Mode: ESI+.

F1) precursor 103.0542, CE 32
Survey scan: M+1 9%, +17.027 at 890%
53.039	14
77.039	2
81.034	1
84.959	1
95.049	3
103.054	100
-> The ion is C8H7+. Possibly formed in the source. RT = 3.4 min.
Peaks:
  103.054 C8H7+ precursor
  77.039 C6H5+ (C2H2 lost)
  53.039 C4H5+ (C4H2 lost)

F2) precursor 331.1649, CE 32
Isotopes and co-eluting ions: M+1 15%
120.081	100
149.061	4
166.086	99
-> The ion is C18H23N2O4+. Class: Carboxylic acids and derivatives. RT = 3.4 min.
Peaks:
  166.086 C9H12NO2+
  149.061 C9H9O2+
  120.081 C8H10N+

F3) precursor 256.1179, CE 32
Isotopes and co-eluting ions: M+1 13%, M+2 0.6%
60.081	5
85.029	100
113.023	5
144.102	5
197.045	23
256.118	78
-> The ion is C12H18NO5+. RT = 3.1 min.
Peaks:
  256.118 C12H18NO5+ precursor
  197.045 C9H9O5+ (C3H9N lost)
  144.102 C7H14NO2+
  113.023 C5H5O3+
  85.029 C4H5O2+
  60.081 C3H10N+

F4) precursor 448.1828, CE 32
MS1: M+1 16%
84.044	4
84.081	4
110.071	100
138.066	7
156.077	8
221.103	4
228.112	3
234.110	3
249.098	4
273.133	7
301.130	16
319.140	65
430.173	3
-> C20H26N5O7+; most likely C20H25N5O7 as [M+H]+. No structure assigned. RT = 3.0 min.
Peaks:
  319.140 C15H19N4O4+
  301.130 C15H17N4O3+
  273.133 C13H21O6+
  249.098 C11H13N4O3+
  221.103 C10H13N4O2+
  156.077 C6H10N3O2+
  138.066 C6H8N3O+
  110.071 C5H8N3+
  84.081 C5H10N+
Structure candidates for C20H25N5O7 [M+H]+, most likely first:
  NC(CCC(=O)NC(Cc1cnc[nH]1)C(=O)NC(Cc1ccc(O)cc1)C(=O)O)C(=O)O (in silico): 0.11
  NC(CCC(=O)O)C(=O)NC(Cc1cnc[nH]1)C(=O)NC(Cc1ccc(O)cc1)C(=O)O: 0.05
  NC(Cc1cnc[nH]1)C(=O)NC(CCC(=O)O)C(=O)NC(Cc1ccc(O)cc1)C(=O)O: 0.05
  NC(CCC(=O)O)C(=O)NC(Cc1ccc(O)cc1)C(=O)NC(Cc1cnc[nH]1)C(=O)O: 0.04
  none of these: 0.75

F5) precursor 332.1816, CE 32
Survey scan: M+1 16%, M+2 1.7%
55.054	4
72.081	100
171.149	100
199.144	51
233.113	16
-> C14H26N3O6+; most likely C14H25N3O6 as [M+H]+. No structure assigned. Class: Polypeptides. RT = 3.0 min.
Peaks:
  233.113 C9H17N2O5+ (C5H9NO lost)
  199.144 C10H19N2O2+
  171.149 C9H19N2O+
  72.081 C4H10N+
Structure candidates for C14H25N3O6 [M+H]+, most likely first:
  Val-Val-Asp, CC(C)C(N)C(=O)NC(C(=O)NC(CC(=O)O)C(=O)O)C(C)C: 0.48
  none of these: 0.52

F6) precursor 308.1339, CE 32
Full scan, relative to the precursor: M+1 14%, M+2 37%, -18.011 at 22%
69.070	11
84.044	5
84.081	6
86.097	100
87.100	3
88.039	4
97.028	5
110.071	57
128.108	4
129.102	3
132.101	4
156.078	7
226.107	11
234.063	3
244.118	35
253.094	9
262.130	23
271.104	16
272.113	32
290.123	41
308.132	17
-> C12H22NO8+; most likely C12H21NO8 as [M+H]+. No structure assigned. Class: Carboxylic acids and derivatives. RT = 3.1 min.
Peaks:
  308.132 C12H22NO8+ precursor
  290.123 C12H20NO7+ (H2O lost)
  272.113 C12H18NO6+ (2 H2O lost)
  262.130 C11H20NO6+ (CH2O2 lost)
  244.118 C11H18NO5+ (CH2O2 + H2O lost)
  128.108 C7H14NO+
  97.028 C5H5O2+
  88.039 C3H6NO2+
  86.097 C5H12N+
  84.081 C5H10N+
  84.044 C4H6NO+
  69.070 C5H9+
Structure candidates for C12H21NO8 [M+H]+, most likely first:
  CC(C)CC(NC(=O)C1OC(O)C(O)C(O)C1O)C(=O)O (in silico): 0.10
  none of these: 0.90

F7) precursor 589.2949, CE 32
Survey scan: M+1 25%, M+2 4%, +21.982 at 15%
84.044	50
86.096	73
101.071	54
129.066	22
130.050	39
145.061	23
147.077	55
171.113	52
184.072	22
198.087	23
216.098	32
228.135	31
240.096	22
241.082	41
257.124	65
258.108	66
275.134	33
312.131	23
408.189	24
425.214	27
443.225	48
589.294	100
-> C23H41N8O10+; most likely C23H40N8O10 as [M+H]+. No structure assigned. Class: Polypeptides. RT = 3.2 min.
Peaks:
  589.294 C23H41N8O10+ precursor
  443.225 C18H31N6O7+
  408.189 C18H26N5O6+
  312.131 C12H18N5O5+
  275.134 C10H19N4O5+
  258.108 C10H16N3O5+
  257.124 C10H17N4O4+
  241.082 C10H13N2O5+
  240.096 C8H12N6O3+•
  228.135 C10H18N3O3+
  216.098 C8H14N3O4+
  198.087 C8H12N3O3+
  184.072 C7H10N3O3+
  171.113 C8H15N2O2+
  147.077 C5H11N2O3+
  145.061 C5H9N2O3+
  130.050 C5H8NO3+
  129.066 C5H9N2O2+
  101.071 C4H9N2O+
  86.096 C5H12N+
  84.044 C4H6NO+

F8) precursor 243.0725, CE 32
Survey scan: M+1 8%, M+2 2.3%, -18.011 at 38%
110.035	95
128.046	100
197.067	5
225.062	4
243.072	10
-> The ion is C8H11N4O5+. RT = 2.9 min.
Peaks:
  243.072 C8H11N4O5+ precursor
  197.067 C7H9N4O3+ (CH2O2 lost)
  128.046 C4H6N3O2+
  110.035 C4H4N3O+

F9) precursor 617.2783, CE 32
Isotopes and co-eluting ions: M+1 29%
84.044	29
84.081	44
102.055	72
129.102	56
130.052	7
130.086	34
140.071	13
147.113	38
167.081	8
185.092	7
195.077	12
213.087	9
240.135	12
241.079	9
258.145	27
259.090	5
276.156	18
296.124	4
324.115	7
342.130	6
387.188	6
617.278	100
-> C25H41N6O12+; most likely C25H40N6O12 as [M+H]+. No structure assigned. RT = 2.9 min.
Peaks:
  617.278 C25H41N6O12+ precursor
  342.130 C14H20N3O7+
  324.115 C9H18N5O8+
  296.124 C13H18N3O5+
  276.156 C11H22N3O5+
  258.145 C11H20N3O4+
  240.135 C11H18N3O3+
  213.087 C9H13N2O4+
  195.077 C9H11N2O3+
  185.092 C8H13N2O3+
  167.081 C8H11N2O2+
  147.113 C6H15N2O2+
  140.071 C7H10NO2+
  130.086 C6H12NO2+
  130.052 C8H6N2+•
  129.102 C6H13N2O+
  102.055 C4H8NO2+
  84.081 C5H10N+
  84.044 C4H6NO+
Structure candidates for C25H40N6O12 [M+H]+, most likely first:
  CC(O)C(NC(=O)C1CCC(=O)N1)C(=O)NC(CCC(=O)O)C(=O)NC(CCC(=O)O)C(=O)NC(CCCCN)C(=O)O (in silico): 0.21
  none of these: 0.79

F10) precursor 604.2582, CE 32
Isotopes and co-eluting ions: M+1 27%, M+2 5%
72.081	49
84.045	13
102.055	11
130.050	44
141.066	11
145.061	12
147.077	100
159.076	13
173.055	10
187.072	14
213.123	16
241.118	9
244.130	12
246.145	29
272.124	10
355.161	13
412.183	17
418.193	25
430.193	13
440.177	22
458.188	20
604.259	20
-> C23H38N7O12+; most likely C23H37N7O12 as [M+H]+. No structure assigned. Class: Polypeptides. RT = 3.0 min.
Peaks:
  604.259 C23H38N7O12+ precursor
  458.188 C18H28N5O9+
  272.124 C11H18N3O5+
  246.145 C10H20N3O4+
  244.130 C10H18N3O4+
  241.118 C11H17N2O4+
  213.123 C10H17N2O3+
  173.055 C6H9N2O4+
  159.076 C6H11N2O3+
  147.077 C5H11N2O3+
  145.061 C5H9N2O3+
  141.066 C6H9N2O2+
  130.050 C5H8NO3+
  102.055 C4H8NO2+
  84.045 C4H6NO+
  72.081 C4H10N+

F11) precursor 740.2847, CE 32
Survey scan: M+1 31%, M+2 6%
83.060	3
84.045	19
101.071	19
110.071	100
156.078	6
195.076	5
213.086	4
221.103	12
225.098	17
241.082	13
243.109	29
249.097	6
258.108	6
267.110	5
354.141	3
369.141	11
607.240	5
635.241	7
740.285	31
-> C29H42N9O14+; most likely C29H41N9O14 as [M+H]+. No structure assigned. Class: Polypeptides. RT = 3.0 min.
Peaks:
  740.285 C29H42N9O14+ precursor
  635.241 C26H35N8O11+
  267.110 C12H11N8+
  258.108 C10H16N3O5+
  249.097 C10H17O7+
  243.109 C9H15N4O4+
  241.082 C10H13N2O5+
  225.098 C9H13N4O3+
  195.076 C9H11N2O3+
  156.078 C6H10N3O2+
  110.071 C5H8N3+
  101.071 C4H9N2O+
  84.045 C4H6NO+
Structure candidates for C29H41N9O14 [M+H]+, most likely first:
  NC(=O)CCC(NC(=O)C(CCC(=O)O)NC(=O)C1CCC(=O)N1)C(=O)NC(CCC(=O)O)C(=O)NC(Cc1cnc[nH]1)C(=O)NC(CO)C(=O)O (in silico): 0.15
  none of these: 0.85

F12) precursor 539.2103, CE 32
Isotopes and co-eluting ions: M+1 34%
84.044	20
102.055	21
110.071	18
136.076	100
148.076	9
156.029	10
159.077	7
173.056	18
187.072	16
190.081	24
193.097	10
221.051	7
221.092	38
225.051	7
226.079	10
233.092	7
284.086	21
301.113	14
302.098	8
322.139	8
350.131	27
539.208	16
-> C22H31N6O10+; most likely C22H30N6O10 as [M+H]+. No structure assigned. Class: Polypeptides. RT = 3.2 min.
Peaks:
  539.208 C22H31N6O10+ precursor
  350.131 C11H20N5O8+
  302.098 C11H16N3O7+
  301.113 C10H21O10+
  233.092 C12H13N2O3+
  221.092 C11H13N2O3+
  193.097 C10H13N2O2+
  190.081 C6H12N3O4+
  187.072 C7H11N2O4+
  173.056 C6H9N2O4+
  159.077 C6H11N2O3+
  156.029 C6H6NO4+
  148.076 C9H10NO+
  136.076 C8H10NO+
  110.071 C5H8N3+
  102.055 C4H8NO2+
  84.044 C4H6NO+
Structure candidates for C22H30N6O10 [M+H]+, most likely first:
  NC(=O)CC(NC(=O)C(CCC(=O)O)NC(=O)CNC(=O)C(N)Cc1ccc(O)cc1)C(=O)NCC(=O)O (in silico): 0.19
  none of these: 0.81

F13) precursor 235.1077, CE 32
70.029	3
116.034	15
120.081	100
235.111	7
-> C12H15N2O3+; most likely C12H14N2O3 as [M+H]+. No structure assigned. Class: Carboxylic acids and derivatives. RT = 3.0 min.
Peaks:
  235.111 C12H15N2O3+ precursor
  120.081 C8H10N+
  116.034 C4H6NO3+
Structure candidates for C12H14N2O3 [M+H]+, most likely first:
  CYCLO(-PHE-SER), O=C1NC(Cc2ccccc2)C(=O)NC1CO: 0.43
  6-benzyl-3-hydroxy-3-methylpiperazine-2,5-dione, CC1(O)NC(=O)C(Cc2ccccc2)NC1=O: 0.06
  NC(CO)C1=NC(Cc2ccccc2)C(=O)O1 (in silico): 0.03
  none of these: 0.48

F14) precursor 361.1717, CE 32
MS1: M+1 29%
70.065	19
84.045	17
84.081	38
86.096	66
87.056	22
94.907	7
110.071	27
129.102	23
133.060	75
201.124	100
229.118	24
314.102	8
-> C14H25N4O7+; most likely C14H24N4O7 as [M+H]+. No structure assigned. RT = 3.3 min.
Peaks:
  229.118 C10H17N2O4+
  201.124 C9H17N2O3+
  133.060 C4H9N2O3+
  129.102 C6H13N2O+
  110.071 C5H8N3+
  87.056 C3H7N2O+
  86.096 C5H12N+
  84.081 C5H10N+
  84.045 C4H6NO+
  70.065 C4H8N+

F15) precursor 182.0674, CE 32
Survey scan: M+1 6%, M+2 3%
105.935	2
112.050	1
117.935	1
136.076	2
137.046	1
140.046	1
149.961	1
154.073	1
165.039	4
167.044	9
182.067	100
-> C6H8N5O2+; most likely C6H7N5O2 as [M+H]+. No structure assigned. Class: Imidazopyrimidines. RT = 3.0 min.
Peaks:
  182.067 C6H8N5O2+ precursor
  167.044 C5H5N5O2+•
  154.073 C5H8N5O+ (CO lost)
  140.046 C5H6N3O2+ (CH2N2 lost)
  137.046 C5H5N4O+ (CH3NO lost)
  112.050 C4H6N3O+ (C2H2N2O lost)
Structure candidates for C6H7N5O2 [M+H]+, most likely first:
  2-imino-7-methyl-3H-purine-6,8-diol, Cn1c(=O)[nH]c2[nH]c(N)nc(=O)c21: 0.07
  2-amino-8-methoxy-1,7-dihydropurin-6-one, COc1nc2nc(N)[nH]c(=O)c2[nH]1: 0.04
  none of these: 0.89

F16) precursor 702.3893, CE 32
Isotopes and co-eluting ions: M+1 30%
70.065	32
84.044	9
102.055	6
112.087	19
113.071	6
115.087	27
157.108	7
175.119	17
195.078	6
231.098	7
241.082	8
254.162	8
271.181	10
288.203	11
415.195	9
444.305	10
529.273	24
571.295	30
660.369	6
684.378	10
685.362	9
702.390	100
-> C28H52N11O10+; most likely C28H51N11O10 as [M+H]+. No structure assigned. Class: Polypeptides. RT = 3.3 min.
Peaks:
  702.390 C28H52N11O10+ precursor
  685.362 C28H49N10O10+ (NH3 lost)
  684.378 C28H50N11O9+ (H2O lost)
  660.369 C27H50N9O10+ (CH2N2 lost)
  571.295 C22H39N10O8+
  529.273 C21H37N8O8+
  444.305 C18H38N9O4+
  288.203 C12H26N5O3+
  271.181 C17H23N2O+
  241.082 C10H13N2O5+
  231.098 C9H15N2O5+
  195.078 C9H11N2O3+
  175.119 C6H15N4O2+
  157.108 C6H13N4O+
  115.087 C5H11N2O+
  113.071 C5H9N2O+
  112.087 C5H10N3+
  102.055 C4H8NO2+
  84.044 C4H6NO+
  70.065 C4H8N+
Structure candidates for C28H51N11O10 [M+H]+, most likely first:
  CCC(C)C(NC(=O)C(CCCNC(=N)N)NC(=O)C(CCCNC(=N)N)NC(=O)C(CCC(=O)O)NC(=O)C(N)CCC(=O)O)C(=O)O (in silico): 0.07
  CC(C)CC(NC(=O)C(CCCNC(=N)N)NC(=O)C(CCCNC(=N)N)NC(=O)C(CCC(=O)O)NC(=O)C(N)CCC(=O)O)C(=O)O (in silico): 0.05
  none of these: 0.88

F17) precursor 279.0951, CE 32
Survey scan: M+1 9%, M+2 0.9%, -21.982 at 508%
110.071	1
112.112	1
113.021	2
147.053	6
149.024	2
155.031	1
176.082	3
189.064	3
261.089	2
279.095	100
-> C11H16N2NaO5+; most likely C11H16N2O5 as [M+Na]+. No structure assigned. RT = 3.0 min.
Peaks:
  279.095 C11H16N2NaO5+ precursor
  189.064 C8H10N2NaO2+ (C3H6O3 lost)
  155.031 C5H8NaO4+
  149.024 C8H5O3+
  147.053 C6H8N2NaO+
  113.021 C3H6NaO3+
  112.112 C7H14N+
Structure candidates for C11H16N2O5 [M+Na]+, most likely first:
  1-(beta-Ribofuranosyl)-1,4-dihydronicotinamide, NC(=O)C1=CN(C2OC(CO)C(O)C2O)C=CC1: 0.34
  O=C(NC1OC(CO)C(O)C1O)C1C=NC=CC1: 0.16
  NC(=O)C1(C2OC(CO)C(O)C2O)C=CC=CN1: 0.12
  none of these: 0.38

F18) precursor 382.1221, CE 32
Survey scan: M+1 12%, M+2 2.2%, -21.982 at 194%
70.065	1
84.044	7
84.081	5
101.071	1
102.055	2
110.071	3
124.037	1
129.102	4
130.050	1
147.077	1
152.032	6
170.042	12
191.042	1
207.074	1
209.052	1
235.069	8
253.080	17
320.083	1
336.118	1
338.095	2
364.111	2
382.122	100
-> C14H21N3NaO8+; most likely C14H21N3O8 as [M+Na]+. No structure assigned. RT = 2.9 min.
Peaks:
  382.122 C14H21N3NaO8+ precursor
  364.111 C14H19N3NaO7+ (H2O lost)
  338.095 C12H17N3NaO7+ (C2H4O lost)
  336.118 C13H19N3NaO6+ (CH2O2 lost)
  253.080 C9H14N2NaO5+
  235.069 C9H12N2NaO4+
  207.074 C8H12N2NaO3+
  191.042 C7H8N2NaO3+
  170.042 C5H9NNaO4+
  152.032 C5H7NNaO3+
  147.077 C5H11N2O3+
  130.050 C5H8NO3+
  129.102 C6H13N2O+
  124.037 C4H7NNaO2+
  110.071 C5H8N3+
  102.055 C4H8NO2+
  101.071 C4H9N2O+
  84.081 C5H10N+
  84.044 C4H6NO+
  70.065 C4H8N+
Structure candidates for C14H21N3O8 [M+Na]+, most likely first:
  CC(O)C(NC(=O)C1CCC(=O)N1)C(=O)NC(CCC(=O)O)C(=O)O (in silico): 0.15
  CC=C(NC(=O)C(NC=O)C(C)O)C(=O)NC(CCC(=O)O)C(=O)O (in silico): 0.03
  none of these: 0.82

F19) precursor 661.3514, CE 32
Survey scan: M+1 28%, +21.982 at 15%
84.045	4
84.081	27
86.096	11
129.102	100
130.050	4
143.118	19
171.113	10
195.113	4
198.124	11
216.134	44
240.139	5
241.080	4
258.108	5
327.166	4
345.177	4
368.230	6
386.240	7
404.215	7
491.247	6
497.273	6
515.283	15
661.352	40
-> C27H49N8O11+; most likely C27H48N8O11 as [M+H]+. No structure assigned. Class: Carboxylic acids and derivatives. RT = 2.9 min.
Peaks:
  661.352 C27H49N8O11+ precursor
  515.283 C22H39N6O8+
  497.273 C22H37N6O7+
  491.247 C19H35N6O9+
  404.215 C16H30N5O7+
  368.230 C17H30N5O4+
  258.108 C10H16N3O5+
  240.139 C16H18NO+
  216.134 C9H18N3O3+
  198.124 C9H16N3O2+
  171.113 C8H15N2O2+
  143.118 C7H15N2O+
  130.050 C5H8NO3+
  129.102 C6H13N2O+
  86.096 C5H12N+
  84.081 C5H10N+

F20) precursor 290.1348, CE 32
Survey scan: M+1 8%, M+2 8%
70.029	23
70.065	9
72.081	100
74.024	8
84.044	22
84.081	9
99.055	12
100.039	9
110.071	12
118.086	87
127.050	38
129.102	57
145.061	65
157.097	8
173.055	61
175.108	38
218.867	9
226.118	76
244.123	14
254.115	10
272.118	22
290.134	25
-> C11H20N3O6+; most likely C11H19N3O6 as [M+H]+. No structure assigned. RT = 3.0 min.
Peaks:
  290.134 C11H20N3O6+ precursor
  175.108 C7H15N2O3+
  157.097 C7H13N2O2+
  145.061 C5H9N2O3+
  129.102 C6H13N2O+
  127.050 C5H7N2O2+
  118.086 C5H12NO2+
  110.071 C5H8N3+
  100.039 C4H6NO2+
  99.055 C4H7N2O+
  84.081 C5H10N+
  84.044 C4H6NO+
  74.024 C2H4NO2+
  72.081 C4H10N+
  70.065 C4H8N+
  70.029 C3H4NO+
Structure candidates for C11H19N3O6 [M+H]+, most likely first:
  Asp-Gly-Val, CC(C)C(NC(=O)CNC(=O)C(N)CC(=O)O)C(=O)O: 0.14
  CC(C)C(NC(=O)CNC(=O)CC(N)C(=O)O)C(=O)O (in silico): 0.04
  none of these: 0.82

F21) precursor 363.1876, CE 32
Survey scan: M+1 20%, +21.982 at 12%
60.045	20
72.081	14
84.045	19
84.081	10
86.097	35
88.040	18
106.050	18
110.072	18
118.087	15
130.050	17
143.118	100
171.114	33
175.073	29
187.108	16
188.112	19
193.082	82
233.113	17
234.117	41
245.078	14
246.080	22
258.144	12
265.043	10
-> C14H27N4O7+; most likely C14H26N4O7 as [M+H]+. No structure assigned. Class: Polypeptides. RT = 3.2 min.
Peaks:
  245.078 C9H13N2O6+
  233.113 C9H17N2O5+
  193.082 C6H13N2O5+
  187.108 C8H15N2O3+
  171.114 C8H15N2O2+
  143.118 C7H15N2O+
  130.050 C5H8NO3+
  118.087 C5H12NO2+
  110.072 C5H8N3+
  106.050 C3H8NO3+
  88.040 C3H6NO2+
  86.097 C5H12N+
  84.081 C5H10N+
  84.045 C4H6NO+
  72.081 C4H10N+
  60.045 C2H6NO+
Structure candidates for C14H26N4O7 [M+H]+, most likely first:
  CCC(C)C(NC(=O)CN)C(=O)NC(CO)C(=O)NC(CO)C(=O)O (in silico): 0.07
  CC(C)CC(NC(=O)CN)C(=O)NC(CO)C(=O)NC(CO)C(=O)O (in silico): 0.04
  none of these: 0.89

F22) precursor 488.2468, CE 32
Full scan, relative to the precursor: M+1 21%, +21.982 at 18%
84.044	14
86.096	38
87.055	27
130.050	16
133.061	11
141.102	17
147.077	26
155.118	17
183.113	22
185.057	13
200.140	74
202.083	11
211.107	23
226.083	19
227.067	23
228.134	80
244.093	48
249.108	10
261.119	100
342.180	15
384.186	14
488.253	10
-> C19H34N7O8+; most likely C19H33N7O8 as [M+H]+. No structure assigned. RT = 3.0 min.
Peaks:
  342.180 C17H22N6O2+•
  261.119 C9H17N4O5+
  249.108 C9H17N2O6+
  244.093 C9H14N3O5+
  228.134 C10H18N3O3+
  211.107 C10H15N2O3+
  202.083 C7H12N3O4+
  200.140 C9H18N3O2+
  185.057 C8H5N6+
  183.113 C9H15N2O2+
  155.118 C8H15N2O+
  147.077 C5H11N2O3+
  141.102 C7H13N2O+
  133.061 C4H9N2O3+
  130.050 C5H8NO3+
  87.055 C3H7N2O+
  86.096 C5H12N+
  84.044 C4H6NO+
Structure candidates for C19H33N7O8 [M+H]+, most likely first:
  CC(C)CC(NC(=O)C(N)CC(N)=O)C(=O)NC(CC(N)=O)C(=O)NC(CCC(N)=O)C(=O)O (in silico): 0.08
  CCC(C)C(NC(=O)C(N)CC(N)=O)C(=O)NC(CC(N)=O)C(=O)NC(CCC(N)=O)C(=O)O (in silico): 0.03
  none of these: 0.89

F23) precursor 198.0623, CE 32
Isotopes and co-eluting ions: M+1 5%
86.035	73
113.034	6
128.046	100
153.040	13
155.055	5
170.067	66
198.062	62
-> C6H8N5O3+; most likely C6H7N5O3 as [M+H]+. No structure assigned. RT = 3.0 min.
Peaks:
  198.062 C6H8N5O3+ precursor
  170.067 C5H8N5O2+ (CO lost)
  153.040 C5H5N4O2+ (CH3NO lost)
  128.046 C4H6N3O2+ (C2H2N2O lost)
  113.034 C4H5N2O2+ (C2H3N3O lost)
Structure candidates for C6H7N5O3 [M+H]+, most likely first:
  CN1C(=O)NC(=O)C12N=C(N)NC2=O: 0.08
  CN1C(=O)NC2=NNC=NC2(O)C1=O: 0.07
  none of these: 0.85

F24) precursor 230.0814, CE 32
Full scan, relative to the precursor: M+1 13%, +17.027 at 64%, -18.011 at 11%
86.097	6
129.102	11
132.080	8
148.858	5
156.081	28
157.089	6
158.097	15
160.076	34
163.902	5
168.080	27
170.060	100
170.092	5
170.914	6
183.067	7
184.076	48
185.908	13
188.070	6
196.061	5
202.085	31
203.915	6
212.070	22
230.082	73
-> Level 4: C13H12NO3+. RT = 3.2 min.
Peaks:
  230.082 C13H12NO3+ precursor
  212.070 C13H10NO2+ (H2O lost)
  202.085 C12H12NO2+ (CO lost)
  188.070 C11H10NO2+ (C2H2O lost)
  184.076 C12H10NO+ (CH2O2 lost)
  170.060 C11H8NO+ (C2H4O2 lost)
  168.080 C12H10N+ (CH2O3 lost)
  160.076 C10H10NO+ (C3H2O2 lost)
  158.097 C11H12N+ (C2O3 lost)
  156.081 C11H10N+ (C2H2O3 lost)
  132.080 C9H10N+ (C4H2O3 lost)

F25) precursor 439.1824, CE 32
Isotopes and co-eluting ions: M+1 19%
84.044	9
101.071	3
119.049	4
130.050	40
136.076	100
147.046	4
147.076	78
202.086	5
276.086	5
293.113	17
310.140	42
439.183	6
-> C19H27N4O8+; most likely C19H26N4O8 as [M+H]+. No structure assigned. Class: Carboxylic acids and derivatives. RT = 3.3 min.
Peaks:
  439.183 C19H27N4O8+ precursor
  310.140 C14H20N3O5+
  293.113 C14H17N2O5+
  202.086 C12H12NO2+
  147.076 C5H11N2O3+
  136.076 C8H10NO+
  130.050 C5H8NO3+
  119.049 C8H7O+
  84.044 C4H6NO+
Structure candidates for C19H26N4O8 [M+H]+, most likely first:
  NC(=O)CCC(NC(=O)C(Cc1ccc(O)cc1)NC(=O)CCC(N)C(=O)O)C(=O)O (in silico): 0.22
  none of these: 0.78

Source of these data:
Instrument: Thermo Q Exactive HF-X Orbitrap
Study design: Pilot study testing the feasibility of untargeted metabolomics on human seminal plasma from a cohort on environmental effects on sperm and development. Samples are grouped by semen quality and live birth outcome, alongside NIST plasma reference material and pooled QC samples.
This injection: run type: pooled QC; chromatography: Reversed phase; Acquity UPLC HSS T3 C18 (100 x 2.1mm, 1.8um); material: Seminal plasma
Dataset: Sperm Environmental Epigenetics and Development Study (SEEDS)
